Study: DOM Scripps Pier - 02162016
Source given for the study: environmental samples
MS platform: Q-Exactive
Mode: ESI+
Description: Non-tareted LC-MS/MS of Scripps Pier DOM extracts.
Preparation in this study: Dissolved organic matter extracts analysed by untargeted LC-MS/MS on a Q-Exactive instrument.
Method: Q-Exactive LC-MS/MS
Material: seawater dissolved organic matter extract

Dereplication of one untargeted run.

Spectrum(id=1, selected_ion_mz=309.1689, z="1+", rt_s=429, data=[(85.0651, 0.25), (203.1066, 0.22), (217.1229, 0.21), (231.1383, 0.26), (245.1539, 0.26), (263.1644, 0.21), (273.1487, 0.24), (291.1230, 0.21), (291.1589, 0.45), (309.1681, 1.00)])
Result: Unknown.

Spectrum(id=2, selected_ion_mz=279.1589, z="1+", rt_s=430, data=[(149.0236, 0.62, "C8H5O3+"), (159.1171, 0.29, "C12H15+"), (173.1328, 0.29, "C13H17+"), (187.1120, 0.48, "C13H15O+ loss of C3H8O3"), (201.1274, 0.31, "C14H17O+ loss of C2H6O3"), (219.1020, 0.38, "C13H15O3+ loss of C3H8O"), (219.1380, 0.35, "C14H19O2+ loss of C2H4O2"), (233.1537, 0.34, "C15H21O2+ loss of CH2O2"), (261.1485, 0.53, "C16H21O3+ loss of H2O"), (279.1583, 1.00, "C16H23O4+ precursor")])
Result: Ion formula C16H23O4+; adduct and structure open. (p = 0.99)

Spectrum(id=3, selected_ion_mz=393.1909, z="1+", rt_s=431, data=[(269.1531, 0.42, "C18H21O2+"), (297.1481, 0.29, "C19H21O3+ loss of C2H8O4"), (311.1639, 0.28, "C20H23O3+ loss of CH6O4"), (315.1587, 0.45, "C19H23O4+ loss of C2H6O3"), (329.1750, 0.40, "C20H25O4+ loss of CH2O2 + H2O"), (347.1860, 0.31, "C20H27O5+ loss of CH2O2"), (357.1696, 0.40, "C21H25O5+ loss of 2 H2O"), (361.1668, 0.32), (375.1809, 0.63, "C21H27O6+ loss of H2O"), (393.1909, 1.00, "C21H29O7+ precursor")])
Result: Likely formula C21H28O7 ([M+H]+, ion C21H29O7+). (p = 0.87)

Spectrum(id=4, selected_ion_mz=189.1485, z="1+", rt_s=436, data=[(79.0545, 0.14, "C6H7+"), (81.0701, 0.10, "C6H9+"), (83.0495, 0.03), (83.0858, 0.34, "C6H11+"), (97.1013, 1.00, "C7H13+ loss of C3H8O3"), (107.0857, 0.25, "C8H11+ loss of C2H10O3"), (125.0963, 0.79, "C8H13O+ loss of C2H8O2"), (143.1068, 0.11, "C8H15O2+ loss of C2H6O")])
Result: Likely formula C10H20O3 ([M+H]+, ion C10H21O3+). Class: Fatty Acyls. (p = 0.99)

Spectrum(id=5, selected_ion_mz=335.1848, z="1+", rt_s=437, data=[(135.1169, 0.15, "C10H15+"), (171.1170, 0.13, "C13H15+"), (243.1378, 0.14, "C16H19O2+ loss of C3H8O3"), (271.1693, 0.21, "C18H23O2+ loss of CH2O2 + H2O"), (289.1432, 0.14, "C17H21O4+ loss of C2H6O"), (289.1797, 0.22, "C18H25O3+ loss of CH2O2"), (299.1641, 0.17, "C19H23O3+ loss of 2 H2O"), (317.1385, 0.18), (317.1750, 0.38, "C19H25O4+ loss of H2O"), (335.1839, 1.00, "C19H27O5+ precursor")])
Result: Ion formula C19H27O5+; adduct and structure open. (p = 1.00)

Spectrum(id=6, selected_ion_mz=257.1283, z="1+", rt_s=441, data=[(200.0943, 0.11, "C12H12N2O+•"), (201.1388, 0.08, "C13H17N2+ loss of C2O2"), (212.1073, 0.18, "C14H14NO+ loss of CH3NO"), (228.0892, 0.41, "C13H12N2O2+•"), (229.0982, 0.32, "C13H13N2O2+ loss of C2H4"), (229.1337, 0.54, "C14H17N2O+ loss of CO"), (240.1026, 0.07, "C15H14NO2+ loss of NH3"), (241.0975, 0.08, "C14H13N2O2+ loss of CH4"), (242.1051, 0.56, "C14H14N2O2+•"), (257.1289, 1.00, "C15H17N2O2+ precursor")])
Result: Ion formula C15H17N2O2+; adduct and structure open. (p = 1.00)

Spectrum(id=7, selected_ion_mz=213.1485, z="1+", rt_s=442, data=[(93.0700, 0.29, "C7H9+"), (111.0806, 0.31, "C7H11O+"), (119.0857, 0.47, "C9H11+ loss of C3H10O3"), (121.1013, 1.00, "C9H13+ loss of C3H8O3"), (123.0805, 0.34, "C8H11O+ loss of C4H10O2"), (139.1118, 0.22, "C9H15O+ loss of C3H6O2"), (149.1327, 0.25, "C11H17+ loss of CH2O2 + H2O"), (159.1171, 0.24, "C12H15+ loss of 3 H2O"), (177.1276, 0.52, "C12H17O+ loss of 2 H2O"), (195.1381, 0.97, "C12H19O2+ loss of H2O")])
Result: Ion formula C12H21O3+; adduct and structure open. (p = 1.00)

Spectrum(id=8, selected_ion_mz=163.0754, z="1+", rt_s=445, data=[(95.0493, 0.03), (105.0337, 1.00, "C7H5O+ loss of C3H6O"), (163.0756, 0.43, "C10H11O2+ precursor")])
Result: Ion formula C10H11O2+; adduct and structure open. (p = 1.00)

Spectrum(id=9, selected_ion_mz=249.1485, z="1+", rt_s=448, data=[(119.0856, 0.24, "C9H11+"), (161.0964, 0.44, "C11H13O+ loss of C4H8O2"), (175.0756, 0.29, "C11H11O2+ loss of C4H10O"), (189.0910, 0.38, "C12H13O2+ loss of C3H8O"), (189.1275, 0.34, "C13H17O+ loss of C2H4O2"), (203.1068, 0.39, "C13H15O2+ loss of C2H6O"), (203.1433, 0.39, "C14H19O+ loss of CH2O2"), (231.1020, 0.42), (231.1381, 0.56, "C15H19O2+ loss of H2O"), (249.1487, 1.00, "C15H21O3+ precursor")])
Result: Ion formula C15H21O3+; adduct and structure open. (p = 1.00)

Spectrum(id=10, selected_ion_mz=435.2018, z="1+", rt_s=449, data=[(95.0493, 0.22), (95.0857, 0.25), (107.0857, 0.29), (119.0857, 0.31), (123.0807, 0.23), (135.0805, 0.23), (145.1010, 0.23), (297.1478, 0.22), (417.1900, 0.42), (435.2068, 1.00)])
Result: No annotation.

Spectrum(id=11, selected_ion_mz=375.1803, z="1+", rt_s=451, data=[(107.0855, 0.14, "C8H11+"), (255.1381, 0.15, "C17H19O2+"), (269.1538, 0.14, "C18H21O2+"), (297.1483, 0.17, "C19H21O3+ loss of C2H6O3"), (311.1644, 0.19, "C20H23O3+ loss of CH2O2 + H2O"), (329.1748, 0.22, "C20H25O4+ loss of CH2O2"), (339.1596, 0.16, "C21H23O4+ loss of 2 H2O"), (357.1702, 0.25, "C21H25O5+ loss of H2O"), (357.2075, 0.22), (375.1796, 1.00, "C21H27O6+ precursor")])
Result: Ion formula C21H27O6+; adduct and structure open. (p = 1.00)

Spectrum(id=12, selected_ion_mz=235.1332, z="1+", rt_s=452, data=[(119.0858, 0.13, "C9H11+"), (133.1013, 0.14, "C10H13+"), (147.1170, 0.14, "C11H15+ loss of C3H4O3"), (171.1171, 0.13, "C13H15+ loss of CH2O2 + H2O"), (175.0757, 0.22, "C11H11O2+ loss of C3H8O"), (175.1118, 0.30, "C12H15O+ loss of C2H4O2"), (179.0705, 0.53, "C10H11O3+ loss of C4H8"), (189.1276, 0.28, "C13H17O+ loss of CH2O2"), (217.1228, 0.37, "C14H17O2+ loss of H2O"), (235.1325, 1.00, "C14H19O3+ precursor")])
Result: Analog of Terrecyclic Acid (C=C1C(=O)CC2C3CCC(C(=O)O)C12CC3(C)C); mass difference -14.0157, -CH2. Formula C14H18O3, [M+H]+. The formula is firmer than the structure.

Spectrum(id=13, selected_ion_mz=412.2464, z="1+", rt_s=453, data=[(86.0967, 0.16, "C5H12N+"), (96.0809, 0.07, "C6H10N+"), (104.1072, 0.92, "C5H14NO+"), (112.1123, 0.11, "C7H14N+"), (145.0858, 0.08, "C7H13O3+"), (184.0736, 1.00, "C5H15NO4P+"), (363.1411, 0.09), (377.1990, 0.11), (394.2328, 0.10), (412.2484, 0.17, "C18H39NO7P+ precursor")])
Result: Level 3: LPC 10:0 | C18H38NO7P | [M+H]+.

Spectrum(id=14, selected_ion_mz=279.1589, z="1+", rt_s=457, data=[(149.0237, 0.41, "C8H5O3+"), (173.1327, 0.18, "C13H17+"), (191.1072, 0.18, "C12H15O2+ loss of C4H8O2"), (201.1276, 0.24, "C14H17O+ loss of C2H6O3"), (219.1019, 0.20, "C13H15O3+ loss of C3H8O"), (219.1382, 0.22, "C14H19O2+ loss of C2H4O2"), (233.1539, 0.28, "C15H21O2+ loss of CH2O2"), (243.1380, 0.18, "C16H19O2+ loss of 2 H2O"), (261.1486, 0.39, "C16H21O3+ loss of H2O"), (279.1581, 1.00, "C16H23O4+ precursor")])
Result: Likely formula C16H22O4 ([M+H]+, ion C16H23O4+). (p = 0.84).
Chance of each structure for C16H22O4 [M+H]+: Dibutyl phthalate, CCCCOC(=O)c1ccccc1C(=O)OCCCC (16%); Alpiniaterpene A, C=C1CCC(C(C)C(=O)O)C2C=C(C(=O)OC)CCC12 (6%); none of these (78%)

Spectrum(id=15, selected_ion_mz=303.1585, z="1+", rt_s=457, data=[(187.0754, 0.18, "C12H11O2+"), (219.1022, 0.19, "C13H15O3+ loss of C5H8O"), (225.1281, 0.17, "C16H17O+ loss of C2H6O3"), (243.1385, 0.28, "C16H19O2+ loss of C2H4O2"), (247.0967, 0.36, "C14H15O4+ loss of C4H8"), (254.1469, 0.36), (257.1540, 0.27, "C17H21O2+ loss of CH2O2"), (267.1379, 0.17, "C18H19O2+ loss of 2 H2O"), (285.1484, 0.82, "C18H21O3+ loss of H2O"), (303.1588, 1.00, "C18H23O4+ precursor")])
Result: Ion formula C18H23O4+; adduct and structure open. (p = 1.00)

Spectrum(id=16, selected_ion_mz=202.1802, z="1+", rt_s=459, data=[(81.0713, 0.05), (85.0662, 0.06), (93.0712, 0.06), (107.0857, 0.07, "C8H11+ loss of C3H13NO2"), (109.1013, 0.20, "C8H13+ loss of C3H11NO2"), (121.1014, 0.05, "C9H13+ loss of C2H11NO2"), (123.1170, 0.04), (149.1327, 0.19, "C11H17+ loss of 2 H2O + NH3"), (167.1431, 0.04, "C11H19O+ loss of H2O + NH3"), (185.1539, 1.00, "C11H21O2+ loss of NH3")])
Result: Ion formula C11H24NO2+; adduct and structure open. (p = 1.00)

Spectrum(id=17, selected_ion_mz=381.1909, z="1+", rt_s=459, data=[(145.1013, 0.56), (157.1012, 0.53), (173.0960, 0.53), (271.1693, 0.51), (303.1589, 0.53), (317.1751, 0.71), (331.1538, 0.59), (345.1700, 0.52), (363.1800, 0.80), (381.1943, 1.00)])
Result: No confident match or formula.

Spectrum(id=18, selected_ion_mz=345.1697, z="1+", rt_s=462, data=[(119.0856, 0.10, "C9H11+"), (121.1015, 0.10, "C9H13+"), (157.1012, 0.11, "C12H13+"), (171.1170, 0.09, "C13H15+"), (253.1591, 0.10, "C18H21O+ loss of C2H4O4"), (281.1532, 0.14, "C19H21O2+ loss of CH2O2 + H2O"), (285.1486, 0.13, "C18H21O3+ loss of C2H4O2"), (299.1639, 0.32, "C19H23O3+ loss of CH2O2"), (327.1592, 0.31, "C20H23O4+ loss of H2O"), (345.1693, 1.00, "C20H25O5+ precursor")])
Result: Ion formula C20H25O5+; adduct and structure open. (p = 1.00)

Spectrum(id=19, selected_ion_mz=317.1745, z="1+", rt_s=464, data=[(141.0545, 0.16, "C7H9O3+"), (157.1014, 0.18, "C12H13+"), (197.1326, 0.23, "C15H17+"), (215.1434, 0.24, "C15H19O+"), (219.1022, 0.22, "C13H15O3+ loss of C6H10O"), (267.1378, 0.16, "C18H19O2+ loss of CH6O2"), (271.1690, 0.23, "C18H23O2+ loss of CH2O2"), (285.1486, 0.19, "C18H21O3+ loss of CH4O"), (299.1640, 0.31, "C19H23O3+ loss of H2O"), (317.1744, 1.00, "C19H25O4+ precursor")])
Result: Ion formula C19H25O4+; adduct and structure open. (p = 1.00)

Spectrum(id=20, selected_ion_mz=365.1962, z="1+", rt_s=464, data=[(217.1232, 0.33, "C14H17O2+"), (259.1692, 0.34, "C17H23O2+"), (283.1687, 0.33, "C19H23O2+ loss of CH6O4"), (287.1640, 0.44, "C18H23O3+ loss of C2H6O3"), (301.1799, 0.58, "C19H25O3+ loss of CH2O2 + H2O"), (319.1904, 0.35, "C19H27O4+ loss of CH2O2"), (329.1750, 0.47, "C20H25O4+ loss of 2 H2O"), (333.1345, 0.32), (347.1862, 0.84, "C20H27O5+ loss of H2O"), (365.1960, 1.00, "C20H29O6+ precursor")])
Result: Likely formula C20H28O6 ([M+H]+, ion C20H29O6+). (p = 0.92)

Spectrum(id=21, selected_ion_mz=291.1588, z="1+", rt_s=465, data=[(145.1014, 0.13, "C11H13+"), (157.1014, 0.13, "C12H13+"), (171.1174, 0.14, "C13H15+"), (185.1328, 0.13, "C14H17+"), (231.1021, 0.14), (231.1379, 0.15, "C15H19O2+ loss of C2H4O2"), (245.1539, 0.25, "C16H21O2+ loss of CH2O2"), (273.1127, 0.13), (273.1486, 0.27, "C17H21O3+ loss of H2O"), (291.1578, 1.00, "C17H23O4+ precursor")])
Result: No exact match. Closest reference: artemisinin, CC1CCC2C(C)C(=O)OC3OC4(C)CCC1C32OO4 ([M+H-H2O]+ 265.1434), shifted by +26.0157 (+C2H2). That gives C17H23O4+. The formula is firmer than the structure.

Spectrum(id=22, selected_ion_mz=185.1537, z="1+", rt_s=465, data=[(81.0701, 0.26, "C6H9+"), (85.0650, 0.49, "C5H9O+"), (93.0700, 0.31, "C7H9+ loss of C4H12O2"), (95.0856, 0.68, "C7H11+ loss of C4H10O2"), (107.0856, 0.30, "C8H11+ loss of C3H10O2"), (109.1013, 1.00, "C8H13+ loss of C3H8O2"), (121.1013, 0.20, "C9H13+ loss of C2H8O2"), (149.1327, 0.42, "C11H17+ loss of 2 H2O"), (167.1433, 0.52, "C11H19O+ loss of H2O"), (185.1538, 0.63, "C11H21O2+ precursor")])
Result: Ion formula C11H21O2+; adduct and structure open. (p = 1.00)

Spectrum(id=23, selected_ion_mz=255.1590, z="1+", rt_s=466, data=[(83.0493, 0.12), (97.0649, 0.13, "C6H9O+"), (119.0857, 0.20, "C9H11+"), (135.0806, 0.21, "C9H11O+"), (173.1328, 0.16, "C13H17+ loss of CH6O4"), (183.1169, 0.20, "C14H15+ loss of H8O4"), (201.1275, 0.41, "C14H17O+ loss of 3 H2O"), (219.1383, 1.00, "C14H19O2+ loss of 2 H2O"), (237.1488, 0.29, "C14H21O3+ loss of H2O"), (255.1595, 0.25, "C14H23O4+ precursor")])
Result: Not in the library, but it fragments like 5,8-Dihydroxy-3,5,8-trimethyl-4a,5,6,7,7a,8,9,9a-octahydroazuleno[6,5-b]furan-2(4H)-one (CC1=C2CC3C(CCC3(C)O)C(C)(O)CC2OC1=O) offset by -12.0000 = -C. Formula C14H22O4, [M+H]+. Treat the relationship as a lead only.

Spectrum(id=24, selected_ion_mz=207.1351, z="1+", rt_s=466, data=[(119.0857, 0.08, "C9H11+ loss of C2H9NaO2"), (133.1012, 0.07, "C10H13+ loss of CH7NaO2"), (137.0962, 0.08, "C9H13O+ loss of C2H7NaO"), (147.0806, 0.10), (147.1170, 0.11, "C11H15+ loss of H5NaO2"), (149.0964, 0.07), (165.1276, 0.10, "C11H17O+ loss of H3NaO"), (175.0754, 0.08), (189.1274, 0.08), (207.1365, 1.00, "C11H20NaO2+ precursor")])
Result: Ion formula C11H20NaO2+; adduct and structure open. Another ion of the same compound would help confirm this. (p = 0.97)

Spectrum(id=25, selected_ion_mz=267.1588, z="1+", rt_s=467, data=[(97.0650, 0.23, "C6H9O+"), (139.0755, 0.11, "C8H11O2+"), (151.1120, 0.12, "C10H15O+"), (189.1276, 0.18, "C13H17O+ loss of C2H6O3"), (193.1225, 0.27, "C12H17O2+ loss of C3H6O2"), (207.1382, 0.80, "C13H19O2+ loss of C2H4O2"), (217.1227, 0.42, "C14H17O2+ loss of CH6O2"), (235.1332, 0.75, "C14H19O3+ loss of CH4O"), (249.1487, 0.15, "C15H21O3+ loss of H2O"), (267.1590, 1.00, "C15H23O4+ precursor")])
Result: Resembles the [M+H]+ spectrum of Methyl jasmonate (CCC=CCC1C(=O)CCC1CC(=O)OC, m/z 225.1485); the precursor differs by +C2H2O. Formula C15H22O4, [M+H]+. The formula is firmer than the structure.

Spectrum(id=26, selected_ion_mz=389.1957, z="1+", rt_s=468, data=[(95.0855, 0.12, "C7H11+"), (107.0856, 0.13, "C8H11+"), (283.1690, 0.15, "C19H23O2+"), (297.1847, 0.14, "C20H25O2+ loss of C2H4O4"), (325.1803, 0.23, "C21H25O3+ loss of CH2O2 + H2O"), (329.1750, 0.13, "C20H25O4+ loss of C2H4O2"), (343.1908, 0.17, "C21H27O4+ loss of CH2O2"), (353.1718, 0.15), (371.1862, 0.26, "C22H27O5+ loss of H2O"), (389.1964, 1.00, "C22H29O6+ precursor")])
Result: Ion formula C22H29O6+; adduct and structure open. (p = 1.00)

Spectrum(id=27, selected_ion_mz=305.1741, z="1+", rt_s=469, data=[(171.1172, 0.15, "C13H15+"), (199.1119, 0.18, "C14H15O+"), (227.1433, 0.16, "C16H19O+ loss of C2H6O3"), (241.1595, 0.14, "C17H21O+ loss of CH2O2 + H2O"), (245.1171, 0.15, "C15H17O3+ loss of C3H8O"), (245.1538, 0.24, "C16H21O2+ loss of C2H4O2"), (259.1688, 0.25, "C17H23O2+ loss of CH2O2"), (287.1282, 0.15), (287.1640, 0.50, "C18H23O3+ loss of H2O"), (305.1737, 1.00, "C18H25O4+ precursor")])
Result: Ion formula C18H25O4+; adduct and structure open. (p = 1.00)

Spectrum(id=28, selected_ion_mz=466.2799, z="1+", rt_s=470, data=[(84.0446, 0.12, "C4H6NO+"), (102.0552, 0.16, "C4H8NO2+"), (119.0858, 0.04), (124.0758, 0.08, "C7H10NO+"), (142.0862, 0.10, "C7H12NO2+"), (222.1499, 0.06, "C13H20NO2+"), (234.1488, 0.11, "C14H20NO2+"), (431.2081, 0.04), (448.2700, 1.00, "C25H38NO6+ loss of H2O"), (466.2810, 0.78, "C25H40NO7+ precursor")])
Result: Ion formula C25H40NO7+; adduct and structure open. (p = 1.00)

Spectrum(id=29, selected_ion_mz=407.2067, z="1+", rt_s=474, data=[(95.0493, 0.30, "C6H7O+"), (107.0856, 0.32, "C8H11+"), (157.1010, 0.30, "C12H13+"), (159.0807, 0.33, "C11H11O+"), (311.1637, 0.31, "C20H23O3+ loss of C2H8O4"), (329.1750, 0.32, "C20H25O4+ loss of C2H6O3"), (343.1915, 0.37, "C21H27O4+ loss of CH2O2 + H2O"), (371.1865, 0.39, "C22H27O5+ loss of 2 H2O"), (389.1971, 0.31, "C22H29O6+ loss of H2O"), (407.2061, 1.00, "C22H31O7+ precursor")])
Result: Likely formula C22H30O7 ([M+H]+, ion C22H31O7+). (p = 0.86)

Spectrum(id=30, selected_ion_mz=307.1896, z="1+", rt_s=475, data=[(95.0857, 0.37, "C7H11+"), (189.1277, 0.23, "C13H17O+"), (231.1384, 0.23, "C15H19O2+ loss of C3H8O2"), (247.1325, 0.24, "C15H19O3+ loss of C3H8O"), (249.1485, 0.28, "C15H21O3+ loss of C3H6O"), (261.1482, 0.22, "C16H21O3+ loss of C2H6O"), (271.1695, 0.24, "C18H23O2+ loss of 2 H2O"), (289.1436, 0.27), (289.1797, 0.42, "C18H25O3+ loss of H2O"), (307.1899, 1.00, "C18H27O4+ precursor")])
Result: Ion formula C18H27O4+; adduct and structure open. (p = 1.00)

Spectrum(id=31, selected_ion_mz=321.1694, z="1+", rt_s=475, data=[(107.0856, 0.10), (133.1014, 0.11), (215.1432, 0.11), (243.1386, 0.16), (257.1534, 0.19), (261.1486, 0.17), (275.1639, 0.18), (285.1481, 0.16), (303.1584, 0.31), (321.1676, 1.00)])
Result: Unknown.

Spectrum(id=32, selected_ion_mz=309.1690, z="1+", rt_s=476, data=[(95.0857, 0.44, "C7H11+"), (109.1014, 0.49, "C8H13+"), (111.0443, 0.43, "C6H7O2+"), (121.1014, 0.52, "C9H13+"), (137.0963, 0.51, "C9H13O+"), (155.1069, 0.69, "C9H15O2+"), (217.1227, 0.56, "C14H17O2+ loss of C3H8O3"), (263.1278, 0.75, "C15H19O4+ loss of C2H6O"), (291.1589, 0.53, "C17H23O4+ loss of H2O"), (309.1685, 1.00, "C17H25O5+ precursor")])
Result: Ion formula probably C17H25O5+. (p = 0.88)

Spectrum(id=33, selected_ion_mz=229.1436, z="1+", rt_s=478, data=[(91.0543, 0.14, "C7H7+"), (105.0701, 0.07, "C8H9+"), (107.0856, 0.08, "C8H11+"), (109.1013, 0.15, "C8H13+"), (133.1013, 0.82, "C10H13+ loss of C2H8O4"), (151.1120, 0.45, "C10H15O+ loss of C2H6O3"), (161.0964, 0.21, "C11H13O+ loss of CH8O3"), (179.1069, 0.25, "C11H15O2+ loss of CH6O2"), (197.1173, 0.10, "C11H17O3+ loss of CH4O"), (215.1283, 1.00, "C11H19O4+ loss of CH2")])
Result: Likely formula C12H20O4 ([M+H]+, ion C12H21O4+). (p = 0.99)

Spectrum(id=34, selected_ion_mz=246.1700, z="1+", rt_s=481, data=[(91.0542, 0.04, "C7H7+"), (109.1013, 0.06, "C8H13+"), (133.1014, 0.34, "C10H13+"), (151.1120, 0.21, "C10H15O+ loss of C2H9NO3"), (161.0963, 0.09, "C11H13O+ loss of CH11NO3"), (179.1069, 0.17, "C11H15O2+ loss of CH9NO2"), (197.1172, 0.09, "C11H17O3+ loss of CH7NO"), (211.1333, 0.05, "C12H19O3+ loss of H2O + NH3"), (215.1283, 1.00, "C11H19O4+ loss of CH5N"), (229.1438, 0.15, "C12H21O4+ loss of NH3")])
Result: Ion formula C12H24NO4+; adduct and structure open. (p = 1.00)

Spectrum(id=35, selected_ion_mz=323.1851, z="1+", rt_s=481, data=[(203.1069, 0.32, "C13H15O2+"), (216.9821, 0.42), (217.1225, 0.30, "C14H17O2+"), (231.1375, 0.31, "C15H19O2+ loss of C3H8O3"), (245.1533, 0.36, "C16H21O2+ loss of C2H6O3"), (259.1695, 0.50, "C17H23O2+ loss of CH2O2 + H2O"), (277.1797, 0.45, "C17H25O3+ loss of CH2O2"), (287.1642, 0.37, "C18H23O3+ loss of 2 H2O"), (305.1743, 0.71, "C18H25O4+ loss of H2O"), (323.1841, 1.00, "C18H27O5+ precursor")])
Result: Likely formula C18H26O5 ([M+H]+, ion C18H27O5+). (p = 0.75)

Spectrum(id=36, selected_ion_mz=256.1906, z="1+", rt_s=481, data=[(97.1013, 0.08, "C7H13+"), (107.0856, 0.07, "C8H11+"), (125.0963, 0.10, "C8H13O+"), (163.1483, 0.12, "C12H19+ loss of C2H7NO3"), (164.1070, 0.07), (206.1542, 0.35, "C13H20NO+ loss of CH6O2"), (224.1649, 1.00, "C13H22NO2+ loss of CH4O"), (238.1803, 0.20, "C14H24NO2+ loss of H2O"), (245.0699, 0.07), (245.1749, 0.30)])
Result: Ion formula C14H26NO3+; adduct and structure open. (p = 0.99)

Spectrum(id=37, selected_ion_mz=331.1902, z="1+", rt_s=486, data=[(161.0963, 0.06, "C11H13O+"), (177.0889, 0.07), (203.1068, 0.30, "C13H15O2+"), (204.1147, 0.07, "C13H16O2+•"), (267.1744, 0.07, "C19H23O+ loss of CH2O2 + H2O"), (285.1490, 0.07, "C18H21O3+ loss of C2H6O"), (285.1848, 0.11, "C19H25O2+ loss of CH2O2"), (313.1425, 0.08), (313.1795, 0.18, "C20H25O3+ loss of H2O"), (331.1896, 1.00, "C20H27O4+ precursor")])
Result: Ion formula C20H27O4+; adduct and structure open. (p = 0.99)

Spectrum(id=38, selected_ion_mz=382.2225, z="1+", rt_s=486, data=[(195.1385, 0.08, "C12H19O2+"), (273.1846, 0.17, "C18H25O2+"), (283.1691, 0.10, "C19H23O2+ loss of CH9NO4"), (291.1945, 0.18), (301.1793, 0.25, "C19H25O3+ loss of CH7NO3"), (319.1898, 0.18, "C19H27O4+ loss of CH5NO2"), (329.1750, 0.09, "C20H25O4+ loss of 2 H2O + NH3"), (333.1702, 0.07, "C19H25O5+ loss of CH7NO"), (347.1860, 1.00, "C20H27O5+ loss of H2O + NH3"), (365.1968, 0.59, "C20H29O6+ loss of NH3")])
Result: Likely formula C20H28O6 ([M+NH4]+, ion C20H32NO6+). (p = 1.00)
